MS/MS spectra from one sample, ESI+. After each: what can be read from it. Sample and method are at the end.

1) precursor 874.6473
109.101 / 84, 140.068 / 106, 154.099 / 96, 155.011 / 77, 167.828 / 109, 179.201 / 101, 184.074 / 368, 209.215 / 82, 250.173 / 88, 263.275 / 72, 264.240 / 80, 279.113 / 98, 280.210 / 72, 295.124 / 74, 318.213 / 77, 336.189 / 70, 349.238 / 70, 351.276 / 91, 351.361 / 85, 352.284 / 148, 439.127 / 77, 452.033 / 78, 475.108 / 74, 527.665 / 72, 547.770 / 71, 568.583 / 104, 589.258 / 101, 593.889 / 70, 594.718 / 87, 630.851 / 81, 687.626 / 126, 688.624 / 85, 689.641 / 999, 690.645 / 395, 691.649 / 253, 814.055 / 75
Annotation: Level 3: PS 42:1 | C48H92NO10P | [M+H]+. It comes off at 9.4 min.
Peak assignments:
- 109.101 C8H13+
- 263.275 C19H35+
- 279.113 C15H20O3P+
- 280.210 C13H30NO5+
- 349.238 C21H33O4+
- 351.361 C24H47O+
- 352.284 C21H38NO3+
- 568.583 C40H74N+
- 687.626 C45H83O4+
- 688.624 C44H82NO4+
- 689.641 C45H85O4+

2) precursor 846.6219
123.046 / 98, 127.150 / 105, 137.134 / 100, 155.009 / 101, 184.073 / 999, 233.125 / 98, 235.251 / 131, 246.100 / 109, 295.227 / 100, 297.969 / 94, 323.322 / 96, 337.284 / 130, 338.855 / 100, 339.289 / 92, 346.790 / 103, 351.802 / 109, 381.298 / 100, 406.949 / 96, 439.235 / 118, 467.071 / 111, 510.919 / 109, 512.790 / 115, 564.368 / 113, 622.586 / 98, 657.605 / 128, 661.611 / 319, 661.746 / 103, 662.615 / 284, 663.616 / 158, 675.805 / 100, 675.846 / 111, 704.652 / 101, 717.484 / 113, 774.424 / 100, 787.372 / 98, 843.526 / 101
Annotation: Fragments are those of a phosphatidylserine. Mass fits PS 40:1, C46H88NO10P, as [M+H]+. It comes off at 10.0 min.
Peak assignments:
- 155.009 C3H8O5P+
- 295.227 C18H31O3+
- 337.284 C18H42O3P+
- 339.289 C21H39O3+
- 381.298 C23H41O4+
- 439.235 C27H36O3P+
- 622.586 C43H76NO+
- 661.611 C43H81O4+
- 662.615 C39H85NO4P+
- 704.652 C45H86NO4+

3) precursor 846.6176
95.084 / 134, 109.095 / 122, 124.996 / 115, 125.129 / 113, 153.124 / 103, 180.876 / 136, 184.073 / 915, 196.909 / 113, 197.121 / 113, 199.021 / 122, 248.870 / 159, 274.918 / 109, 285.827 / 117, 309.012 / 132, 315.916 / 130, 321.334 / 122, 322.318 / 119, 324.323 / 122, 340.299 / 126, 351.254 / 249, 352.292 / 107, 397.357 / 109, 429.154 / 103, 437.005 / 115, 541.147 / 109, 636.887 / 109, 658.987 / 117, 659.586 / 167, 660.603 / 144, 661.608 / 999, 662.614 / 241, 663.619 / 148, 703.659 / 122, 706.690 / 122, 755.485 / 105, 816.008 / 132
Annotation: Fragments are those of a phosphatidylserine. Mass fits PS 40:1, C46H88NO10P, as [M+H]+. Sum composition; the individual chains are not resolved. It comes off at 10.5 min.
Peak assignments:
- 95.084 C7H11+
- 324.323 C21H42NO+
- 340.299 C24H38N+
- 351.254 C21H35O4+
- 660.603 C39H83NO4P+

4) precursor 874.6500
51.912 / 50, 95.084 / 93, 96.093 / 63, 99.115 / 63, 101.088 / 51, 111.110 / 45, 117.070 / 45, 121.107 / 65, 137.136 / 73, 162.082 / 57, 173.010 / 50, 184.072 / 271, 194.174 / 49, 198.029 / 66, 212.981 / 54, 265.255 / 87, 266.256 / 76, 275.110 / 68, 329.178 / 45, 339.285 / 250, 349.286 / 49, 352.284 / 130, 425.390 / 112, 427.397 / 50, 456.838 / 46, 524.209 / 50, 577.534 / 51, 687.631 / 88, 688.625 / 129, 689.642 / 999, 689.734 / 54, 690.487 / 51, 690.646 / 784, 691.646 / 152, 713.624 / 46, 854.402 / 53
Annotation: phosphatidylserine; PS 42:1; C48H92NO10P; [M+H]+. It comes off at 10.6 min.
Peak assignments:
- 95.084 C7H11+
- 99.115 C7H15+
- 117.070 C9H9+
- 198.029 C8H9NO3P+
- 275.110 C12H19O7+
- 339.285 C21H39O3+
- 352.284 C21H38NO3+
- 687.631 C45H83O4+
- 688.625 C44H82NO4+
- 689.642 C45H85O4+
- 690.646 C41H89NO4P+

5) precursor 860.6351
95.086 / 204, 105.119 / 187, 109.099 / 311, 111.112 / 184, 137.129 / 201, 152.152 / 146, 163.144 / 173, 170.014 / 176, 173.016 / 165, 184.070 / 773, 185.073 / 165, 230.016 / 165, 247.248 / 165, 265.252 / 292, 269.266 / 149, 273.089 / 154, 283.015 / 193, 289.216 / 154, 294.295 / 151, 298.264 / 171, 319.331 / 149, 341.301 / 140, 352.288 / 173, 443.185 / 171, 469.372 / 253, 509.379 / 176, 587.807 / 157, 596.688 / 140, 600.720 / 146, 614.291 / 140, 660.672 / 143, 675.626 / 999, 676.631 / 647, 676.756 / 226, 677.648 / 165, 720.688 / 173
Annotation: Fragments are those of a phosphatidylserine. Mass fits PS 41:1, C47H90NO10P, as [M+H]+. It comes off at 11.3 min.
Peak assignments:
- 95.086 C7H11+
- 265.252 C18H33O+
- 289.216 C19H29O2+
- 341.301 C21H41O3+
- 509.379 C30H53O6+
- 675.626 C44H83O4+
- 676.631 C40H87NO4P+
- 720.688 C46H90NO4+

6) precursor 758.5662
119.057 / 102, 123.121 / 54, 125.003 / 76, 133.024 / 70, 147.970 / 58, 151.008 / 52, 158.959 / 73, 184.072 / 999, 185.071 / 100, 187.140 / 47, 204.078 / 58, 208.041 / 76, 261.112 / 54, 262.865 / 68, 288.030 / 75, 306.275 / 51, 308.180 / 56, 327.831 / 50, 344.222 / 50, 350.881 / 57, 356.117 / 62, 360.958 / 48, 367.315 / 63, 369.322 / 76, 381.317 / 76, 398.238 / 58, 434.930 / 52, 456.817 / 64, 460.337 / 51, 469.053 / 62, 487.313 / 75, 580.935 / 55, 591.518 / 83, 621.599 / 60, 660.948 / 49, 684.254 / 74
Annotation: Fragments are those of a phosphatidylcholine. Mass fits PC 34:2, C42H80NO8P, as [M+H]+. It comes off at 12.1 min.
Peak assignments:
- 184.072 C5H15NO4P+
- 204.078 C8H15NO3P+
- 261.112 C15H17O4+
- 344.222 C21H30NO3+
- 381.317 C27H41O+

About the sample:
MS platform: maXis
Study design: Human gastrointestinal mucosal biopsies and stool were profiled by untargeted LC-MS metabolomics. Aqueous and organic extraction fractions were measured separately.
Run type: blank
Method: organic extract, maXis
Study: Human dataset
MassIVE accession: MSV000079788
